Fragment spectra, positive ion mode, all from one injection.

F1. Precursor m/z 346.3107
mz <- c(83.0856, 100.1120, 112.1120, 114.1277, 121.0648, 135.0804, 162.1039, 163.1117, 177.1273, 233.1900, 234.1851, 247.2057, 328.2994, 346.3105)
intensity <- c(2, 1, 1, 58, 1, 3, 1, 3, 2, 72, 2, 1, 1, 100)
annotation <- c(NA, NA, NA, "C7H16N+", NA, "C9H11O+", NA, "C11H15O+", NA, "C16H25O+", NA, NA, NA, "C23H40NO+ (precursor)")
ID: C23H40NO+; most likely C23H39NO as [M+H]+. No structure assigned. Estimated probability 0.74. It comes off at 569 s.

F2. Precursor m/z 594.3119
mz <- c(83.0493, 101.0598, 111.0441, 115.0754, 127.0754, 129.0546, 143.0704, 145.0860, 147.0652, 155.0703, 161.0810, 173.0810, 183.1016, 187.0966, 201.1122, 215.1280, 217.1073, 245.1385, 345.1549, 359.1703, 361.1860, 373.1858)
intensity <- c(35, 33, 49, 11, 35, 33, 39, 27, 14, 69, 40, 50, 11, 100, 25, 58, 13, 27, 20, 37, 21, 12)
annotation <- c("C5H7O+", "C5H9O2+", "C6H7O2+", "C6H11O2+", "C7H11O2+", NA, "C7H11O3+", "C7H13O3+", NA, "C8H11O3+", "C7H13O4+", "C8H13O4+", "C10H15O3+", "C9H15O4+", "C10H17O4+", "C11H19O4+", "C10H17O5+", "C12H21O5+", "C16H25O8+", "C17H27O8+", "C17H29O8+", "C18H29O8+")
ID: C27H48NO13+; most likely C27H44O13 as [M+NH4]+. No structure assigned. Estimated probability 0.91. It comes off at 552 s.

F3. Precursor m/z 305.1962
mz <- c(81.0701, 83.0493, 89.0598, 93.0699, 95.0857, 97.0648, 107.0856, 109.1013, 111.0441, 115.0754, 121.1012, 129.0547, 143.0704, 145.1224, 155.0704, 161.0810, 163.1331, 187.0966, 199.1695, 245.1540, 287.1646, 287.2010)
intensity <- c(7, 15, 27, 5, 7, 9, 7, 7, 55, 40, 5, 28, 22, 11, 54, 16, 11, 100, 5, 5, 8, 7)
annotation <- c("C6H9+", "C5H7O+", "C4H9O2+", "C7H9+", "C7H11+", "C6H9O+", "C8H11+", "C8H13+", "C6H7O2+", "C6H11O2+", "C9H13+", NA, "C7H11O3+", "C8H17O2+", "C8H11O3+", "C7H13O4+", "C8H19O3+", "C9H15O4+", "C12H23O2+", NA, NA, NA)
ID: C15H29O6+; most likely C15H28O6 as [M+H]+. No structure assigned. Likely class: Fatty Acyls. Estimated probability 0.97. It comes off at 569 s.

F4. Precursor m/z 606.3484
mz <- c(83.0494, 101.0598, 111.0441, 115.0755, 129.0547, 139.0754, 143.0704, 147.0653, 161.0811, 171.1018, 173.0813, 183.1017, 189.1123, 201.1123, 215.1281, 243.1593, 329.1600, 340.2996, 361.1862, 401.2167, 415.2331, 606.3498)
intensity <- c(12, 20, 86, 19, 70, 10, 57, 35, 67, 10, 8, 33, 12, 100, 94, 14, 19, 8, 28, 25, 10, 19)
annotation <- c("C5H7O+", "C5H9O2+", "C6H7O2+", "C6H11O2+", NA, "C8H11O2+", "C7H11O3+", NA, "C7H13O4+", "C9H15O3+", "C8H13O4+", "C10H15O3+", "C9H17O4+", "C10H17O4+", "C11H19O4+", "C13H23O4+", "C16H25O7+", NA, "C17H29O8+", "C20H33O8+", "C21H35O8+", "C29H52NO12+ (precursor)")
ID: C29H52NO12+; most likely C29H48O12 as [M+NH4]+. No structure assigned. Likely class: Carboxylic acids and derivatives. Estimated probability 0.93. It comes off at 584 s.

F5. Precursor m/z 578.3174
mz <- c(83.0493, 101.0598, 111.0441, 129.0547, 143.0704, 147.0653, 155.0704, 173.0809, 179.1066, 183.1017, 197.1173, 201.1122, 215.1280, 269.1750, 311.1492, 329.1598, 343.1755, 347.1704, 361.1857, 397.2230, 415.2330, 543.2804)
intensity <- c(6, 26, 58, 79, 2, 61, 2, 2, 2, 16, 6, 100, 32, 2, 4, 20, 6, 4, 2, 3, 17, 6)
annotation <- c("C5H7O+", "C5H9O2+", "C6H7O2+", NA, NA, NA, NA, NA, NA, "C10H15O3+", "C11H17O3+", "C10H17O4+", "C11H19O4+", NA, "C16H23O6+", "C16H25O7+", "C17H27O7+", "C16H27O8+", NA, NA, "C21H35O8+", "C27H43O11+")
ID: C27H48NO12+; most likely C27H44O12 as [M+NH4]+. No structure assigned. Likely class: Carboxylic acids and derivatives. Estimated probability 0.98. It comes off at 556 s.

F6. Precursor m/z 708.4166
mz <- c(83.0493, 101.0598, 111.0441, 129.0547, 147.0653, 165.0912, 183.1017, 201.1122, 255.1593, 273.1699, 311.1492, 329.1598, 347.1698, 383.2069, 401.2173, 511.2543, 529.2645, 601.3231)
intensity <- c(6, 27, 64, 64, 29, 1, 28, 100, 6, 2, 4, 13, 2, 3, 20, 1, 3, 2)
annotation <- c("C5H7O+", "C5H9O2+", "C6H7O2+", NA, NA, NA, "C10H15O3+", "C10H17O4+", "C14H23O4+", NA, NA, "C16H25O7+", NA, NA, "C20H33O8+", NA, NA, NA)
ID: C34H62NO14+; most likely C34H58O14 as [M+NH4]+. No structure assigned. Estimated probability 0.91. It comes off at 578 s.
Ranked candidates for C34H58O14 [M+NH4]+: 14% O=C(CCCCC(=O)OCCCCOC(=O)CCCCC(=O)OCCCCOC(=O)CCCCC(=O)OCCCCO)OCCCCO (in silico) | 86% something else

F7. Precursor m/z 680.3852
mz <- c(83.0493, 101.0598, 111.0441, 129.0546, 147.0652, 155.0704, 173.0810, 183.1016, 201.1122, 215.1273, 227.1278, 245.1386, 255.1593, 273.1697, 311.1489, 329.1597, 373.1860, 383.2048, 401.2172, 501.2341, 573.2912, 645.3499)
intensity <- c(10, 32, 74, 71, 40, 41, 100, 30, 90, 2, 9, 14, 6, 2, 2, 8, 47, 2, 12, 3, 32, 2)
annotation <- c("C5H7O+", "C5H9O2+", "C6H7O2+", NA, NA, "C8H11O3+", "C8H13O4+", "C10H15O3+", "C10H17O4+", NA, "C12H19O4+", "C12H21O5+", "C14H23O4+", NA, NA, "C16H25O7+", "C18H29O8+", NA, "C20H33O8+", NA, NA, NA)
ID: C32H58NO14+; most likely C32H54O14 as [M+NH4]+. No structure assigned. Estimated probability 0.96. It comes off at 563 s.

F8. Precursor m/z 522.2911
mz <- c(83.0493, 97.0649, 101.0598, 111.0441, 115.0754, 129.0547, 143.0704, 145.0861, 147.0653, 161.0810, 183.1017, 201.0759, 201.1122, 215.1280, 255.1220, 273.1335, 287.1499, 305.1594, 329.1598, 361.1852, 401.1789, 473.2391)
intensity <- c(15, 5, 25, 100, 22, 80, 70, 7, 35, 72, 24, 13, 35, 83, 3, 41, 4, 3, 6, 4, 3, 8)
annotation <- c("C5H7O+", "C6H9O+", "C5H9O2+", "C6H7O2+", "C6H11O2+", NA, "C7H11O3+", "C7H13O3+", NA, "C7H13O4+", "C10H15O3+", "C9H13O5+", "C10H17O4+", "C11H19O4+", NA, "C13H21O6+", NA, NA, "C16H25O7+", "C17H29O8+", NA, "C23H37O10+")
ID: C24H44NO11+; most likely C24H40O11 as [M+NH4]+. No structure assigned. Estimated probability 0.99. It comes off at 568 s.

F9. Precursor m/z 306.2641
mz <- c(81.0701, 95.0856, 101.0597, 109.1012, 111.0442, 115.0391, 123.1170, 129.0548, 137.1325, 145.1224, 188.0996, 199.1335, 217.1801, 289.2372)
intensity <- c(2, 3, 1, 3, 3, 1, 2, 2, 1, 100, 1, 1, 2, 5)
annotation <- c(NA, NA, NA, NA, NA, NA, NA, NA, NA, "C8H17O2+", NA, NA, NA, "C16H33O4+")
ID: Ion formula probably C16H36NO4+. Estimated probability 0.78. It comes off at 569 s.

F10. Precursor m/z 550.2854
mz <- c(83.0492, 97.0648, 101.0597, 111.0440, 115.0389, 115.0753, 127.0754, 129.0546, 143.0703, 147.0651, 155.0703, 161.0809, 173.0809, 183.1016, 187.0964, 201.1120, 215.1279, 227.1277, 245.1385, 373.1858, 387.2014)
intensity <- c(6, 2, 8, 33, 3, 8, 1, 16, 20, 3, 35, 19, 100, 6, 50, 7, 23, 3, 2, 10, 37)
annotation <- c("C5H7O+", NA, "C5H9O2+", "C6H7O2+", NA, "C6H11O2+", NA, NA, "C7H11O3+", NA, "C8H11O3+", "C7H13O4+", "C8H13O4+", "C10H15O3+", "C9H15O4+", "C10H17O4+", "C11H19O4+", NA, NA, "C18H29O8+", "C19H31O8+")
ID: C25H44NO12+; most likely C25H40O12 as [M+NH4]+. No structure assigned. Likely class: Carboxylic acids and derivatives. Estimated probability 0.95. It comes off at 560 s.

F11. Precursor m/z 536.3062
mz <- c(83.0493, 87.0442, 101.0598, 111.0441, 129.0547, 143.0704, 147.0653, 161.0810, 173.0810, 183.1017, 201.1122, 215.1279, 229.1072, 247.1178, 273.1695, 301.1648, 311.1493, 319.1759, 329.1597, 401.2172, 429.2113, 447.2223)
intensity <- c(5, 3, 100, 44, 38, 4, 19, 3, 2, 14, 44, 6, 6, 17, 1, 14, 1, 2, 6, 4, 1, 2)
annotation <- c("C5H7O+", NA, "C5H9O2+", "C6H7O2+", NA, NA, NA, NA, NA, "C10H15O3+", "C10H17O4+", "C11H19O4+", "C11H17O5+", "C11H19O6+", NA, "C15H25O6+", NA, NA, "C16H25O7+", "C20H33O8+", NA, NA)
ID: C25H46NO11+; most likely C25H42O11 as [M+NH4]+. No structure assigned. Estimated probability 0.91. It comes off at 564 s.

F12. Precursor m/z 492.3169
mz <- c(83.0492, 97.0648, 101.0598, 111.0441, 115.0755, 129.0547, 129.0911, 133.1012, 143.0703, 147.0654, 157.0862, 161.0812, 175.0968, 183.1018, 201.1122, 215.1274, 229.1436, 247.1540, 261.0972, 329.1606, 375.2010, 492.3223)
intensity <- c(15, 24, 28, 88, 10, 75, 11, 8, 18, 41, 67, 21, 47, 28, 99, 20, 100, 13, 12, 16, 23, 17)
annotation <- c("C5H7O+", "C6H9O+", "C5H9O2+", "C6H7O2+", "C6H11O2+", NA, "C7H13O2+", "C10H13+", "C7H11O3+", NA, "C8H13O3+", "C7H13O4+", "C8H15O4+", "C10H15O3+", "C10H17O4+", "C11H19O4+", "C12H21O4+", "C12H23O5+", "C11H17O7+", NA, "C18H31O8+", "C24H46NO9+ (precursor)")
ID: C24H46NO9+; most likely C24H42O9 as [M+NH4]+. No structure assigned. Estimated probability 0.96. It comes off at 564 s.

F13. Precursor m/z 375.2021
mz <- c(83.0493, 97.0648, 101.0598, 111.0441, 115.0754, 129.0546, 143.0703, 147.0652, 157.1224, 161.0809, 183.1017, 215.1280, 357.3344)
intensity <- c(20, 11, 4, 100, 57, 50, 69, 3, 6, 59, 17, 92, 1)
annotation <- c("C5H7O+", "C6H9O+", NA, "C6H7O2+", "C6H11O2+", NA, "C7H11O3+", NA, "C9H17O2+", "C7H13O4+", "C10H15O3+", "C11H19O4+", NA)
ID: C18H31O8+; most likely C18H30O8 as [M+H]+. No structure assigned. Estimated probability 0.98. It comes off at 580 s.
Ranked candidates for C18H30O8 [M+H]+: 16% COC(=O)CCCCC(=O)OCCCCOC(=O)CCCCC(=O)OC | 84% something else

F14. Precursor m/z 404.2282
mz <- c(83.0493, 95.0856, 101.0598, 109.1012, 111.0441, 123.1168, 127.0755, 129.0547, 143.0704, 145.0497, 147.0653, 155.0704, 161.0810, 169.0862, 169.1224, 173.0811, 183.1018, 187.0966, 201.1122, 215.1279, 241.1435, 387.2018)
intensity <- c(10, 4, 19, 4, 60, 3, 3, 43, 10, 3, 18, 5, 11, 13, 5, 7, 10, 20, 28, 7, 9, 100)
annotation <- c("C5H7O+", NA, "C5H9O2+", "C8H13+", "C6H7O2+", NA, NA, NA, "C7H11O3+", NA, NA, "C8H11O3+", "C7H13O4+", "C9H13O3+", "C10H17O2+", "C8H13O4+", "C10H15O3+", "C9H15O4+", "C10H17O4+", "C11H19O4+", "C13H21O4+", "C19H31O8+")
ID: C19H34NO8+; most likely C19H30O8 as [M+NH4]+. No structure assigned. Estimated probability 0.95. It comes off at 567 s.

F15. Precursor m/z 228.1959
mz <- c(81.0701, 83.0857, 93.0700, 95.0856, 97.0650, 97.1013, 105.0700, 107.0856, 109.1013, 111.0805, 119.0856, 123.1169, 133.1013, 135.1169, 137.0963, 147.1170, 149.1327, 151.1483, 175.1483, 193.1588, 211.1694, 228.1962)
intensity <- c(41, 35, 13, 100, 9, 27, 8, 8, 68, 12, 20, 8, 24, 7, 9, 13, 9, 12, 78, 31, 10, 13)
annotation <- c("C6H9+", "C6H11+", "C7H9+", "C7H11+", "C6H9O+", "C7H13+", "C8H9+", "C8H11+", "C8H13+", "C7H11O+", "C9H11+", "C9H15+", "C10H13+", "C10H15+", NA, "C11H15+", "C11H17+", "C11H19+", "C13H19+", "C13H21O+", "C13H23O2+", "C13H26NO2+ (precursor)")
ID: The ion is C13H26NO2+. Likely class: Fatty Acyls. Estimated probability 1.00. It comes off at 566 s.

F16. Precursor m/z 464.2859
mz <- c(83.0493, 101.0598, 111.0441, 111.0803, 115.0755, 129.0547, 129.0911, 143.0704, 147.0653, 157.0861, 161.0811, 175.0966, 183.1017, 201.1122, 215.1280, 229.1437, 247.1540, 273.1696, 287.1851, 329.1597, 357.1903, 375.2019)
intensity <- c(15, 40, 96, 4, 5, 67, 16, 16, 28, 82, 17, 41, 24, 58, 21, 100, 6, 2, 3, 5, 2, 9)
annotation <- c("C5H7O+", "C5H9O2+", "C6H7O2+", "C7H11O+", "C6H11O2+", NA, "C7H13O2+", "C7H11O3+", NA, "C8H13O3+", "C7H13O4+", "C8H15O4+", "C10H15O3+", "C10H17O4+", "C11H19O4+", "C12H21O4+", "C12H23O5+", NA, NA, NA, NA, "C18H31O8+")
ID: C22H42NO9+; most likely C22H38O9 as [M+NH4]+. No structure assigned. Estimated probability 0.93. It comes off at 568 s.

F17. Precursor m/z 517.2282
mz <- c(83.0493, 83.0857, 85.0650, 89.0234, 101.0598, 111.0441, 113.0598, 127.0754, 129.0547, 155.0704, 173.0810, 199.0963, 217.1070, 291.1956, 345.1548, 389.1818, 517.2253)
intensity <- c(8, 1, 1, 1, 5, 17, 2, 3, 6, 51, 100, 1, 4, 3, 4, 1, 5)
annotation <- c("C5H7O+", NA, NA, NA, "C5H9O2+", "C6H7O2+", NA, NA, NA, "C8H11O3+", "C8H13O4+", NA, NA, NA, NA, NA, "C24H37O12+ (precursor)")
ID: Ion formula probably C24H37O12+. Likely class: Carboxylic acids and derivatives. Estimated probability 0.81. It comes off at 555 s.

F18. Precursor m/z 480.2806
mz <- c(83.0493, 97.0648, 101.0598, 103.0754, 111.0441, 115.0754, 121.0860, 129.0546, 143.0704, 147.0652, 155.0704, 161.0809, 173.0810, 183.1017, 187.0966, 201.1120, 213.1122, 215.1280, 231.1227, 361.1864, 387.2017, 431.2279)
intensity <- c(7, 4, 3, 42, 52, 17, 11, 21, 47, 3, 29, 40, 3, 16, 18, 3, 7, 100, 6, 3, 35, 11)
annotation <- c("C5H7O+", NA, NA, "C5H11O2+", "C6H7O2+", "C6H11O2+", "C5H13O3+", NA, "C7H11O3+", NA, "C8H11O3+", "C7H13O4+", NA, "C10H15O3+", "C9H15O4+", NA, "C11H17O4+", "C11H19O4+", "C11H19O5+", NA, "C19H31O8+", "C21H35O9+")
ID: C22H42NO10+; most likely C22H38O10 as [M+NH4]+. No structure assigned. Likely class: Carboxylic acids and derivatives. Estimated probability 0.99. It comes off at 564 s.

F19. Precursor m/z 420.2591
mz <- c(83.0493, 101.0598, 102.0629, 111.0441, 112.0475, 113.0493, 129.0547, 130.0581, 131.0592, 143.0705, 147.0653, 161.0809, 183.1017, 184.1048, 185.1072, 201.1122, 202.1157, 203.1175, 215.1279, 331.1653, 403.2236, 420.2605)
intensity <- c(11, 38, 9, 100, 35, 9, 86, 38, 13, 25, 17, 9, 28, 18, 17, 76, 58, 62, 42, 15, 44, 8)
annotation <- c("C5H7O+", "C5H9O2+", NA, "C6H7O2+", NA, NA, NA, NA, NA, "C7H11O3+", NA, "C7H13O4+", "C10H15O3+", NA, NA, "C10H17O4+", NA, NA, "C11H19O4+", NA, NA, "C20H38NO8+ (precursor)")
ID: C20H38NO8+; most likely C20H34O8 as [M+NH4]+. No structure assigned. Likely class: Carboxylic acids and derivatives. Estimated probability 0.97. It comes off at 572 s.

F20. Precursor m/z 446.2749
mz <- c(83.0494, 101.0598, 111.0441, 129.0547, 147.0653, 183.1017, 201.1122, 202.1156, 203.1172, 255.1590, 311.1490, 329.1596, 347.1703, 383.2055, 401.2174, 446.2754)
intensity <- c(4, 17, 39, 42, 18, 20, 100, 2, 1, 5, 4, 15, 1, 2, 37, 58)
annotation <- c("C5H7O+", "C5H9O2+", "C6H7O2+", NA, NA, "C10H15O3+", "C10H17O4+", NA, NA, "C14H23O4+", NA, "C16H25O7+", NA, NA, "C20H33O8+", "C22H40NO8+ (precursor)")
ID: Ion formula probably C22H40NO8+. Estimated probability 0.72. It comes off at 573 s.

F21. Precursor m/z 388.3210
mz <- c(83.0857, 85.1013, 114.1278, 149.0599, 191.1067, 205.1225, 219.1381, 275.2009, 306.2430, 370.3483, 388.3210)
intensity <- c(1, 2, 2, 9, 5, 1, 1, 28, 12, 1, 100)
annotation <- c(NA, "C6H13+", "C7H16N+", "C9H9O2+", "C12H15O2+", "C13H17O2+", "C14H19O2+", "C18H27O2+", "C19H32NO2+", NA, "C25H42NO2+ (precursor)")
ID: The ion is C25H42NO2+. Estimated probability 0.99. It comes off at 584 s.

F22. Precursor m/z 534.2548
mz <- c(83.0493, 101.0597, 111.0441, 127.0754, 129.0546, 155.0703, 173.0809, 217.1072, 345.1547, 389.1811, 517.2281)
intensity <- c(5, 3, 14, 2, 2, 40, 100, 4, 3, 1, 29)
annotation <- c("C5H7O+", NA, "C6H7O2+", NA, NA, "C8H11O3+", "C8H13O4+", "C10H17O5+", NA, NA, "C24H37O12+")
ID: C24H40NO12+; most likely C24H36O12 as [M+NH4]+. No structure assigned. Estimated probability 0.93. It comes off at 554 s.
Ranked candidates for C24H36O12 [M+NH4]+: 22% O=C1CCCCC(=O)OCCOC(=O)CCCCC(=O)OCCOC(=O)CCCCC(=O)OCCO1 (in silico) | 78% something else

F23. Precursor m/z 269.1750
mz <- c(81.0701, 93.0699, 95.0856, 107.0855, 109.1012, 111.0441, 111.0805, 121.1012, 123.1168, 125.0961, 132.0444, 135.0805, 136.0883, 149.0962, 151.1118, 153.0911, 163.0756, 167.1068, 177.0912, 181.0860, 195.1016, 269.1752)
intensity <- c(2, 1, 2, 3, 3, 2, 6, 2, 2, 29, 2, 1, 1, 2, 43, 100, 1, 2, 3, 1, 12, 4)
annotation <- c(NA, NA, NA, NA, NA, NA, "C7H11O+", NA, NA, "C8H13O+", NA, NA, NA, NA, "C10H15O+", "C9H13O2+", NA, NA, NA, NA, "C11H15O3+", "C15H25O4+ (precursor)")
ID: The ion is C15H25O4+. Estimated probability 1.00. It comes off at 557 s.

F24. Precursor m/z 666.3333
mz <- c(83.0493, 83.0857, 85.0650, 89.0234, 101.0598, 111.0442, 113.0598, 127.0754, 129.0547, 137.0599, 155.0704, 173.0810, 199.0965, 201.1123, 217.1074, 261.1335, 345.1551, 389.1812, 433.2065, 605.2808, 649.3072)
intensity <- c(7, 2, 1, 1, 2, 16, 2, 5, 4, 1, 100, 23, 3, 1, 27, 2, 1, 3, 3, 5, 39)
annotation <- c("C5H7O+", NA, NA, NA, NA, "C6H7O2+", NA, "C7H11O2+", NA, NA, "C8H11O3+", "C8H13O4+", NA, NA, "C10H17O5+", NA, NA, NA, NA, "C28H45O14+", "C30H49O15+")
ID: C30H52NO15+; most likely C30H48O15 as [M+NH4]+. No structure assigned. Likely class: Carboxylic acids and derivatives. Estimated probability 0.95. It comes off at 553 s.
Ranked candidates for C30H48O15 [M+NH4]+: 21% O=C1CCCCC(=O)OCCOCCOC(=O)CCCCC(=O)OCCOCCOC(=O)CCCCC(=O)OCCOCCO1 (in silico) | 79% something else

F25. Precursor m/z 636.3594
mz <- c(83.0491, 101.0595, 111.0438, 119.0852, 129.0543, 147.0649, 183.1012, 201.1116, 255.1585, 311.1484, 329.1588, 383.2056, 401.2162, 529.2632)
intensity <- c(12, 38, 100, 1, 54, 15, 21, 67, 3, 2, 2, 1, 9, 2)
annotation <- c("C5H7O+", "C5H9O2+", "C6H7O2+", NA, NA, NA, "C10H15O3+", "C10H17O4+", NA, NA, NA, NA, "C20H33O8+", NA)
ID: C30H54NO13+; most likely C30H50O13 as [M+NH4]+. No structure assigned. Estimated probability 0.95. It comes off at 558 s.
Ranked candidates for C30H50O13 [M+NH4]+: 19% O=C(O)CCCCC(=O)OCCCCOC(=O)CCCCC(=O)OCCCCOC(=O)CCCCC(=O)OCCCCO (in silico) | 81% something else

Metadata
Source given for the study: environmental samples
Acquired on: Q Exactive
Preparation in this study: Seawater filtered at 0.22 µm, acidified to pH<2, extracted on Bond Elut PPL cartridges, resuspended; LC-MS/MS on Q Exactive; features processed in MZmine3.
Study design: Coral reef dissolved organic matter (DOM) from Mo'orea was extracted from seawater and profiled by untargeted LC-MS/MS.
Method: Q Exactive LC-MS/MS, PPL extract
Setting: coral reef, Mo'orea
Material: seawater DOM (PPL extract)
Study: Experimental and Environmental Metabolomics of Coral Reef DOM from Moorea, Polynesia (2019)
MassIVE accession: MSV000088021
